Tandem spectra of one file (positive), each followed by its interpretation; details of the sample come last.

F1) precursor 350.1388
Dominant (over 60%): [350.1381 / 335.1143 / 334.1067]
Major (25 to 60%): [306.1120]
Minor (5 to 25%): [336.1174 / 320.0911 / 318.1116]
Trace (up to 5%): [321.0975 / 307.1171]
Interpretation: [M]+ of 13-Methylberberine (C21H20NO4); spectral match. COc1ccc2c(C)c3[n+](cc2c1OC)CCc1cc2c(cc1-3)OCO2. Compound class: Protoberberine alkaloids and derivatives. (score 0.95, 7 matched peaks). RT 4.7 min.
Annotated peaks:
  306.1120: C19H16NO3+ (loss of C2H4O)
  334.1067: C20H16NO4+ (loss of CH4)
  350.1381: C21H20NO4+ (precursor)

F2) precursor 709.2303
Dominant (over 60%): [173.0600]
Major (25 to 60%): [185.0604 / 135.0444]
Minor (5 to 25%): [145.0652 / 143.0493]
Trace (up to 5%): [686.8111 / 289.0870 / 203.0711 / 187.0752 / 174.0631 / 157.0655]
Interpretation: C20H18O6, [2M+H]+: Sesamin or an isomer (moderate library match). O1COc2cc(C3OCC4C(c5ccc6c(c5)OCO6)OCC34)ccc21. Class: Furanoid lignans. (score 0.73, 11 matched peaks). RT 5.0 min.
Annotated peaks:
  135.0444: C8H7O2+
  143.0493: C10H7O+
  145.0652: C10H9O+
  157.0655: C11H9O+
  173.0600: C11H9O2+
  185.0604: C12H9O2+
  187.0752: C12H11O2+
  203.0711: C12H11O3+
  289.0870: C19H13O3+

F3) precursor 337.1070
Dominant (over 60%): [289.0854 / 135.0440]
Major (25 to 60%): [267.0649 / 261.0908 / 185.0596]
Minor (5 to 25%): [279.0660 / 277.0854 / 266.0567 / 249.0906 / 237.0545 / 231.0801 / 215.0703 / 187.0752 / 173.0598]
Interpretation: Level 2: Sesamin | C20H18O6 | [M+H-H2O]+ | c1cc2c(cc1C1OCC3C(c4ccc5c(c4)OCO5)OCC13)OCO2. Compound class: Lignans, neolignans and related compounds / Furanoid lignans. RT 5.0 min.
Annotated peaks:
  135.0440: C8H7O2+
  173.0598: C11H9O2+
  185.0596: C12H9O2+
  187.0752: C12H11O2+
  215.0703: C13H11O3+
  231.0801: C17H11O+
  237.0545: C15H9O3+
  249.0906: C17H13O2+ (loss of C3H4O3)
  261.0908: C18H13O2+ (loss of C2H4O3)
  267.0649: C16H11O4+ (loss of C4H6O)
  277.0854: C18H13O3+ (loss of C2H4O2)
  279.0660: C17H11O4+ (loss of C3H6O)
  289.0854: C19H13O3+ (loss of CH4O2)

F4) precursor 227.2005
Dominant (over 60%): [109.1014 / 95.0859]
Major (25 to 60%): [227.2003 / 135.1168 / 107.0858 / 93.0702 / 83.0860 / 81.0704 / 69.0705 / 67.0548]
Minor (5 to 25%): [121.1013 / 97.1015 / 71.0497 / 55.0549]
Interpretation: Level 3: C14H26O2 | [M+H]+ | FA 14:1 or isomer. Compound class: fatty acid. RT 5.1 min.
Annotated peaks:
  55.0549: C4H7+
  67.0548: C5H7+
  69.0705: C5H9+
  71.0497: C4H7O+
  81.0704: C6H9+
  83.0860: C6H11+
  93.0702: C7H9+
  95.0859: C7H11+
  97.1015: C7H13+
  107.0858: C8H11+
  109.1014: C8H13+
  227.2003: C14H27O2+ (precursor)

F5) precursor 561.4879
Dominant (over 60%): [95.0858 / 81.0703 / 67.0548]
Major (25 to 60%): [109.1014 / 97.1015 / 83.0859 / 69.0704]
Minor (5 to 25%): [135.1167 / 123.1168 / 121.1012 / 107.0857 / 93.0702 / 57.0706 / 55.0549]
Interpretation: C18H32O2, [2M+H]+: FA 18:2 or an isomer (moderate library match). Double-bond position and branching are not determined. Belongs to fatty acid. RT 6.1 min.
Annotated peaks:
  81.0703: C6H9+
  83.0859: C6H11+
  93.0702: C7H9+
  95.0858: C7H11+
  97.1015: C7H13+
  107.0857: C8H11+
  109.1014: C8H13+
  123.1168: C9H15+
  135.1167: C10H15+

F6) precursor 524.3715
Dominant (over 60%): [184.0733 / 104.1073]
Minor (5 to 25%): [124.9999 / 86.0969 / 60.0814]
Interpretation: [M+H]+ of LPC 18:0, C26H54NO7P (rule-based lipid annotation). RT 6.8 min.
Annotated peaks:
  60.0814: C3H10N+
  86.0969: C5H12N+
  104.1073: C5H14NO+
  124.9999: C2H6O4P+
  184.0733: C5H15NO4P+

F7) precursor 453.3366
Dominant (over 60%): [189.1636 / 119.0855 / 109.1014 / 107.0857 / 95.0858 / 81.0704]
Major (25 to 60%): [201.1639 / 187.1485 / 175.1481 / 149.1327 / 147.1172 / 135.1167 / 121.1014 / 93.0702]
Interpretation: [M+H-H2O]+, C30H46O4, C1C2C3=CC(=O)C4C5(C)CCC(O)C(C)(C)C5CCC4(C)C3(C)CCC2(C)CCC1(C)C(=O)O, enoxolone [level 2]. Belongs to Prenol lipids. RT 7.2 min.
Annotated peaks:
  81.0704: C6H9+
  93.0702: C7H9+
  95.0858: C7H11+
  107.0857: C8H11+
  109.1014: C8H13+
  119.0855: C9H11+
  135.1167: C10H15+
  147.1172: C11H15+
  149.1327: C11H17+
  175.1481: C13H19+
  187.1485: C14H19+
  189.1636: C14H21+
  201.1639: C15H21+

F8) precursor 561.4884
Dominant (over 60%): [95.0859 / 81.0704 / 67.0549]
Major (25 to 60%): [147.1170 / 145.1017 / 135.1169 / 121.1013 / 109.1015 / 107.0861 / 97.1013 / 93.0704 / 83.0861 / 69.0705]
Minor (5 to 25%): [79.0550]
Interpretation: Tentative: FA 18:2 (C18H32O2, [2M+H]+). (fatty acid). RT 8.9 min.
Annotated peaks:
  79.0550: C6H7+
  81.0704: C6H9+
  83.0861: C6H11+
  93.0704: C7H9+
  95.0859: C7H11+
  97.1013: C7H13+
  107.0861: C8H11+
  109.1015: C8H13+
  135.1169: C10H15+
  145.1017: C11H13+
  147.1170: C11H15+

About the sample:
Species: Euphorbiaceae
Mass spectrometer: Q-Exactive Plus
Preparation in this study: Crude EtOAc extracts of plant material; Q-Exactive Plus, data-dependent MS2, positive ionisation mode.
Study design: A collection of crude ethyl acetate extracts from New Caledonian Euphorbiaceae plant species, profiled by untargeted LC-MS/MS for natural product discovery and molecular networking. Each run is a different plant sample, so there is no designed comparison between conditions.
Setting: New Caledonia
Extract: ethyl acetate
Material: plant crude extract
Method: Q-Exactive Plus, ddMS2, positive mode
Data set: New Caledonian Euphorbiaceae part1
